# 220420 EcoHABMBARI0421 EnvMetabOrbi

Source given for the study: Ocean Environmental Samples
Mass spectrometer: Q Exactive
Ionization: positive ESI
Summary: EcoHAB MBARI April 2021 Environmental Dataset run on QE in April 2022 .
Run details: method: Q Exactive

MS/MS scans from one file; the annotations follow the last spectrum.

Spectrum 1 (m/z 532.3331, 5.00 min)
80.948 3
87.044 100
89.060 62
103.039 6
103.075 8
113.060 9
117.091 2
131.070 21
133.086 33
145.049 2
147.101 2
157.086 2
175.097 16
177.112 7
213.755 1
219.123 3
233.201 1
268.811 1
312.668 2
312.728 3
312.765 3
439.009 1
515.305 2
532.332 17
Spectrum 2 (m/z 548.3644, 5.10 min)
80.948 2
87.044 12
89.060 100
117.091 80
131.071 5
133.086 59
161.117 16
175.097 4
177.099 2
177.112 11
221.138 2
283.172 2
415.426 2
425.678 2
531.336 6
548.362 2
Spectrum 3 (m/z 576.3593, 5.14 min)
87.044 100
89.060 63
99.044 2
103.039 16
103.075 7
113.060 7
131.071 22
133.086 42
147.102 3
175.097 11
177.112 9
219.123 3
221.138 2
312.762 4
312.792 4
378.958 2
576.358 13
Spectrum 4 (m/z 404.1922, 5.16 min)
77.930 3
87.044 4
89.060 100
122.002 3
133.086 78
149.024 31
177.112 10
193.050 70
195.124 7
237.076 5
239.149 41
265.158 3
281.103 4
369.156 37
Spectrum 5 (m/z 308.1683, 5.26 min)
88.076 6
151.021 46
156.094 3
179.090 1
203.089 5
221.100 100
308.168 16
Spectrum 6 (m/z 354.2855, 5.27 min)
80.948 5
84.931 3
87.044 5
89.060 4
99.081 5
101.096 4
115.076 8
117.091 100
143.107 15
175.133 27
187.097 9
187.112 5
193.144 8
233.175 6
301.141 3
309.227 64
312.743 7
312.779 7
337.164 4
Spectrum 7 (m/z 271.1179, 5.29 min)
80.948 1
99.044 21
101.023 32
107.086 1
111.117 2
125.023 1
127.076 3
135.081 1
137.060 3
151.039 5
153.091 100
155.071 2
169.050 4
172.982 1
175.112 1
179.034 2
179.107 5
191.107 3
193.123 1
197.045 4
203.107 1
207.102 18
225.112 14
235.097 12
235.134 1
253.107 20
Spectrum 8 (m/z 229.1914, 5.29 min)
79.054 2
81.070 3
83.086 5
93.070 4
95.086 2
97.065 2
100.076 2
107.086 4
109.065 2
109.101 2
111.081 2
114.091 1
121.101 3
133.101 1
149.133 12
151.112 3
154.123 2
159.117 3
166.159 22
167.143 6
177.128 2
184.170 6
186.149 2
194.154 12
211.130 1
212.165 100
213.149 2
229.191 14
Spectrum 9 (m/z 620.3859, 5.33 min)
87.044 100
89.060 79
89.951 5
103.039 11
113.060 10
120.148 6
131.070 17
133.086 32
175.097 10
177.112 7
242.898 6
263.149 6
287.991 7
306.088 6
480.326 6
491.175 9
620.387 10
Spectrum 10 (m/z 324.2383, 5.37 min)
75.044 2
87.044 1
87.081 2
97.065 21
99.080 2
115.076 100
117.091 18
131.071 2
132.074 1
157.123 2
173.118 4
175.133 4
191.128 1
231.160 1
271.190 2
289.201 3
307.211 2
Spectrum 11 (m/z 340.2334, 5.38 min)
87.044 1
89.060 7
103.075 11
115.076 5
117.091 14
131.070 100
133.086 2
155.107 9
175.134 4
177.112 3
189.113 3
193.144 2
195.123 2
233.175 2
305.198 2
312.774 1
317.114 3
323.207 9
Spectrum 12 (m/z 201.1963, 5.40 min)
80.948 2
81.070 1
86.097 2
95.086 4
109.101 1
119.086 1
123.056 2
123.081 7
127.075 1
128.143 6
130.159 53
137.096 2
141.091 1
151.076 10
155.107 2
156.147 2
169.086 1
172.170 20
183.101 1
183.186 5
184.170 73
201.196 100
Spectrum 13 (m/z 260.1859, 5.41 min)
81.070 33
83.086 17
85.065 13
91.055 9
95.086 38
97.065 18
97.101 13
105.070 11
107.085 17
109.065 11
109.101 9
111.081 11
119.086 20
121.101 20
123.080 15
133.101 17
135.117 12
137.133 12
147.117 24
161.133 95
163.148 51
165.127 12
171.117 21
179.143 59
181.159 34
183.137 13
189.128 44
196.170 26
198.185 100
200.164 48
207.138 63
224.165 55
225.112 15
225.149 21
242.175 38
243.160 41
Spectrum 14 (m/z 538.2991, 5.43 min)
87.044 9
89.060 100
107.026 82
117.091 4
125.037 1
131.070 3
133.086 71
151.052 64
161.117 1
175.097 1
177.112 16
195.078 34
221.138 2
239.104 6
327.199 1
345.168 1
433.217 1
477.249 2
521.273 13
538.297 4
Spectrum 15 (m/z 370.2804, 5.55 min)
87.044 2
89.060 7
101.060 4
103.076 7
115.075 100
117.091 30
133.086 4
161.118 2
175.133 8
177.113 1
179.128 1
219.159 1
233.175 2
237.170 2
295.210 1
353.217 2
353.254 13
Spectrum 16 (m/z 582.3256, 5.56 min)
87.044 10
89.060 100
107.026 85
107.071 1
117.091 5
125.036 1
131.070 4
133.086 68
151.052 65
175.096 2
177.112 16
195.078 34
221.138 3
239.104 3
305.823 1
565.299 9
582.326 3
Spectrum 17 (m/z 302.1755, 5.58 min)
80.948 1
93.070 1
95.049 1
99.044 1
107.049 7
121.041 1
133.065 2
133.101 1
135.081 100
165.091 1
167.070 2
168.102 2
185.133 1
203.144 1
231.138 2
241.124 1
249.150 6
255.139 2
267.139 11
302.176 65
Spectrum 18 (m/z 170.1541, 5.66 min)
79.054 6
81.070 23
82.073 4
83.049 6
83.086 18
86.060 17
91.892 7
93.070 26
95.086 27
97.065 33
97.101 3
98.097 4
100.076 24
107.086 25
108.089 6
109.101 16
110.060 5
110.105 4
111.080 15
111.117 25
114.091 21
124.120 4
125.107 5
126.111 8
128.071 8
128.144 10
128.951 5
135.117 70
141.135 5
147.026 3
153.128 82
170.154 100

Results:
1 (532.3331): Likely formula C23H46O12 ([M+NH4]+, ion C23H50NO12+).
Structure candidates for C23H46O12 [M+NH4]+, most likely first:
13% CCOC(=O)CCOCCOCCOCCOCCOCCOCCOCCOCCOCCO
9% OCCOCCOCCOCCOCCOCCOCCOCCOCCOCCOCC1CO1
4% COCCOCCOCCOCCOCCOCCOCCOCCOCCOCCC(=O)OC
74% none of these
Peaks:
m/z 87.044 C4H7O2+
m/z 89.060 C4H9O2+
m/z 103.039 C4H7O3+
m/z 103.075 C5H11O2+
m/z 113.060 C6H9O2+
m/z 131.070 C6H11O3+
m/z 133.086 C6H13O3+
m/z 175.097 C8H15O4+
m/z 177.112 C8H17O4+
m/z 532.332 precursor
2 (548.3644): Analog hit: dodecaethylene glycol | OCCOCCOCCOCCOCCOCCOCCOCCOCCOCCOCCOCCO | [M+NH4]+ | delta -15.9949 | -O. (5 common, 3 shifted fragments) Formula C24H50O12, [M+NH4]+. Treat the relationship as a lead only.
Peaks:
m/z 87.044 C4H7O2+
m/z 89.060 C4H9O2+
m/z 117.091 C6H13O2+
m/z 131.071 C6H11O3+
m/z 133.086 C6H13O3+
m/z 161.117 C8H17O3+
m/z 175.097 C8H15O4+
m/z 177.112 C8H17O4+
m/z 221.138 C10H21O5+
m/z 531.336 C24H51O12+
m/z 548.362 precursor
3 (576.3593): Likely formula C25H50O13 ([M+NH4]+, ion C25H54NO13+).
Structure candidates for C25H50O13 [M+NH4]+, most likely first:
5% COCCOCCOCCOCCOCCOCCOCCOCCOCCOCCOCCC(=O)OC
5% OCCOCCOCCOCCOCCOCCOCCOCCOCCOCCOCCOCC1CO1
5% CCOC(=O)CCOCCOCCOCCOCCOCCOCCOCCOCCOCCOCCO
3% COCCOCCOCCOCCOCCOCCOCCOCCOCCOCCOCCOC(C)=O
82% none of these
Peaks:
m/z 87.044 C4H7O2+
m/z 89.060 C4H9O2+
m/z 103.039 C4H7O3+
m/z 103.075 C5H11O2+
m/z 113.060 C6H9O2+
m/z 131.071 C6H11O3+
m/z 133.086 C6H13O3+
m/z 175.097 C8H15O4+
m/z 177.112 C8H17O4+
m/z 576.358 precursor
4 (404.1922): Likely formula C18H26O9 ([M+NH4]+, ion C18H30NO9+). Class: Benzene and substituted derivatives.
Structure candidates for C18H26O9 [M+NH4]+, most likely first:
13% O=C(O)c1ccccc1C(=O)OCCOCCOCCOCCOCCO (in silico)
87% none of these
Peaks:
m/z 89.060 C4H9O2+
m/z 133.086 C6H13O3+
m/z 149.024 C8H5O3+
m/z 177.112 C8H17O4+
m/z 193.050 C10H9O4+
m/z 195.124 C8H19O5+
m/z 239.149 C10H23O6+
m/z 369.156 C18H25O8+
5 (308.1683): Ion formula C17H26NO2S+; adduct and structure open.
Peaks:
m/z 88.076 C4H10NO+
m/z 151.021 C8H7OS+
m/z 203.089 C13H15S+
m/z 221.100 C13H17OS+
m/z 308.168 precursor
6 (354.2855): Likely formula C17H36O6 ([M+NH4]+, ion C17H40NO6+). Class: Organooxygen compounds.
Structure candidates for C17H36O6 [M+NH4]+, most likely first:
43% CCOCC(C)OCC(C)OCC(C)OCC(C)OCC(C)O
11% CCOC(C)COC(C)COC(C)COC(C)COC(C)CO
3% CCOCCCOCCCOCCCOCCCOCCCO (in silico)
43% none of these
Peaks:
m/z 87.044 C4H7O2+
m/z 99.081 C6H11O+
m/z 101.096 C6H13O+
m/z 115.076 C6H11O2+
m/z 117.091 C6H13O2+
m/z 143.107 C8H15O2+
m/z 175.133 C9H19O3+
m/z 187.097 C9H15O4+
m/z 193.144 C9H21O4+
m/z 309.227 C15H33O6+
7 (271.1179): Likely formula C13H18O6 ([M+H]+, ion C13H19O6+).
Peaks:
m/z 99.044 C5H7O2+
m/z 101.023 C4H5O3+
m/z 151.039 C8H7O3+
m/z 153.091 C9H13O2+
m/z 179.107 C11H15O2+
m/z 207.102 C12H15O3+
m/z 225.112 C12H17O4+
m/z 235.097 C13H15O4+
m/z 253.107 C13H17O5+
8 (229.1914): Ion formula C12H25N2O2+; adduct and structure open.
Structure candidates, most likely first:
44% Dodecanediamide, NC(=O)CCCCCCCCCCC(N)=O as [M+H]+
6% 2,9-dimethyldecanediamide, CC(CCCCCCC(C)C(N)=O)C(N)=O as [M+H]+
4% azacyclotridecane-2,13-dione, O=C1CCCCCCCCCCC(=O)N1 as [M+NH4]+
46% none of these
Peaks:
m/z 83.086 C6H11+
m/z 149.133 C11H17+
m/z 166.159 C11H20N+
m/z 167.143 C11H19O+
m/z 184.170 C11H22NO+
m/z 194.154 C12H20NO+
m/z 212.165 C12H22NO2+
m/z 229.191 precursor
9 (620.3859): Likely formula C27H54O14 ([M+NH4]+, ion C27H58NO14+).
Structure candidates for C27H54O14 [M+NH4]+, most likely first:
7% COCCOCCOCCOCCOCCOCCOCCOCCOCCOCCOCCOCCOC(C)=O
3% CCOC(=O)CCOCCOCCOCCOCCOCCOCCOCCOCCOCCOCCOCCO
90% none of these
Peaks:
m/z 87.044 C4H7O2+
m/z 89.060 C4H9O2+
m/z 103.039 C4H7O3+
m/z 113.060 C6H9O2+
m/z 131.070 C6H11O3+
m/z 133.086 C6H13O3+
m/z 175.097 C8H15O4+
m/z 177.112 C8H17O4+
m/z 263.149 C12H23O6+
m/z 620.387 precursor
10 (324.2383): Likely formula C15H30O6 ([M+NH4]+, ion C15H34NO6+).
Peaks:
m/z 97.065 C6H9O+
m/z 115.076 C6H11O2+
m/z 117.091 C6H13O2+
m/z 173.118 C9H17O3+
m/z 175.133 C9H19O3+
11 (340.2334): Likely formula C15H30O7 ([M+NH4]+, ion C15H34NO7+).
Structure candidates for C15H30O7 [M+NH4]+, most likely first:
16% CC(O)COC(C)COC(C)COC(C)COC(C)C(=O)O (in silico)
84% none of these
Peaks:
m/z 89.060 C4H9O2+
m/z 103.075 C5H11O2+
m/z 115.076 C6H11O2+
m/z 117.091 C6H13O2+
m/z 131.070 C6H11O3+
m/z 155.107 C9H15O2+
m/z 175.134 C9H19O3+
m/z 323.207 C15H31O7+
12 (201.1963): Likely formula C11H24N2O ([M+H]+, ion C11H25N2O+). Class: Carboxylic acids and derivatives.
Structure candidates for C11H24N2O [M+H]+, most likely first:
46% 3-amino-N-octylpropanamide, CCCCCCCCNC(=O)CCN
54% none of these
Peaks:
m/z 95.086 C7H11+
m/z 128.143 C8H18N+
m/z 130.159 C8H20N+
m/z 172.170 C10H22NO+
m/z 183.186 C11H23N2+
m/z 184.170 C11H22NO+
m/z 201.196 precursor
13 (260.1859): Ion formula C13H26NO4+; adduct and structure open.
Peaks:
m/z 81.070 C6H9+
m/z 83.086 C6H11+
m/z 85.065 C5H9O+
m/z 91.055 C7H7+
m/z 95.086 C7H11+
m/z 97.065 C6H9O+
m/z 97.101 C7H13+
m/z 105.070 C8H9+
m/z 107.085 C8H11+
m/z 109.065 C7H9O+
m/z 109.101 C8H13+
m/z 111.081 C7H11O+
m/z 119.086 C9H11+
m/z 121.101 C9H13+
m/z 123.080 C8H11O+
m/z 133.101 C10H13+
m/z 135.117 C10H15+
m/z 137.133 C10H17+
m/z 147.117 C11H15+
m/z 161.133 C12H17+
m/z 163.148 C12H19+
m/z 165.127 C11H17O+
m/z 171.117 C13H15+
m/z 179.143 C12H19O+
m/z 181.159 C12H21O+
m/z 183.137 C11H19O2+
m/z 189.128 C13H17O+
m/z 196.170 C12H22NO+
m/z 198.185 C12H24NO+
m/z 200.164 C11H22NO2+
m/z 207.138 C13H19O2+
m/z 224.165 C13H22NO2+
m/z 225.149 C13H21O3+
m/z 242.175 C13H24NO3+
m/z 243.160 C13H23O4+
14 (538.2991): Likely formula C22H45ClO11 ([M+NH4]+, ion C22H49ClNO11+). Class: Organooxygen compounds.
Structure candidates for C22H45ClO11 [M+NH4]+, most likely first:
46% OCCOCCOCCOCCOCCOCCOCCOCCOCCOCCOCCCl
54% none of these
Peaks:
m/z 87.044 C4H7O2+
m/z 89.060 C4H9O2+
m/z 107.026 C4H8ClO+
m/z 133.086 C6H13O3+
m/z 151.052 C6H12ClO2+
m/z 177.112 C8H17O4+
m/z 195.078 C8H16ClO3+
m/z 239.104 C10H20ClO4+
m/z 521.273 C22H46ClO11+
m/z 538.297 precursor
15 (370.2804): Likely formula C17H36O7 ([M+NH4]+, ion C17H40NO7+). Class: Organooxygen compounds.
Peaks:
m/z 89.060 C4H9O2+
m/z 103.076 C5H11O2+
m/z 115.075 C6H11O2+
m/z 117.091 C6H13O2+
m/z 133.086 C6H13O3+
m/z 175.133 C9H19O3+
m/z 353.254 C17H37O7+
16 (582.3256): Likely formula C24H49ClO12 ([M+NH4]+, ion C24H53ClNO12+). Class: Organooxygen compounds.
Structure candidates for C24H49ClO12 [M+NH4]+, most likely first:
47% OCCOCCOCCOCCOCCOCCOCCOCCOCCOCCOCCOCCCl
53% none of these
Peaks:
m/z 87.044 C4H7O2+
m/z 89.060 C4H9O2+
m/z 107.026 C4H8ClO+
m/z 117.091 C6H13O2+
m/z 131.070 C6H11O3+
m/z 133.086 C6H13O3+
m/z 151.052 C6H12ClO2+
m/z 177.112 C8H17O4+
m/z 195.078 C8H16ClO3+
m/z 565.299 C24H50ClO12+
m/z 582.326 precursor
17 (302.1755): Ion formula C18H24NO3+; adduct and structure open. Class: Benzene and substituted derivatives.
Peaks:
m/z 107.049 C7H7O+
m/z 135.081 C9H11O+
m/z 249.150 C15H21O3+
m/z 267.139 C18H19O2+
m/z 302.176 precursor
18 (170.1541): Ion formula C10H20NO+; adduct and structure open.
Peaks:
m/z 79.054 C6H7+
m/z 81.070 C6H9+
m/z 83.049 C5H7O+
m/z 83.086 C6H11+
m/z 86.060 C4H8NO+
m/z 93.070 C7H9+
m/z 95.086 C7H11+
m/z 97.065 C6H9O+
m/z 98.097 C6H12N+
m/z 100.076 C5H10NO+
m/z 107.086 C8H11+
m/z 109.101 C8H13+
m/z 111.080 C7H11O+
m/z 111.117 C8H15+
m/z 114.091 C6H12NO+
m/z 128.144 C8H18N+
m/z 135.117 C10H15+
m/z 153.128 C10H17O+
m/z 170.154 precursor
